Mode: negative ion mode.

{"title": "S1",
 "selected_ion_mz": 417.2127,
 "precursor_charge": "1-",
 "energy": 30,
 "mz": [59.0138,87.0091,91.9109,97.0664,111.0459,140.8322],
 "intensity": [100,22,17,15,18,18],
 "assignment": ["C2H3O2-","C3H3O3-","","C6H9O-","C6H7O2-",""]}
Result: Ion formula C20H33O9-; adduct and structure open. It comes off at 0.0 min.

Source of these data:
Sample origin: Caenorhabditis elegans
MS platform: Thermo Orbitrap ID-X Tribrid
Study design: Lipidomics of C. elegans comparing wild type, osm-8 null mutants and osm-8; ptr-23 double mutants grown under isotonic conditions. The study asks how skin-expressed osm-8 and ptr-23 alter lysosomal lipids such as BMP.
Material: whole worms (day 1 adults)
Time: day 1 adult
Genotype: wild type
Medium: NGM plates with OP50, 51 mM NaCl
Method: negative mode lipidomics, C18
Study: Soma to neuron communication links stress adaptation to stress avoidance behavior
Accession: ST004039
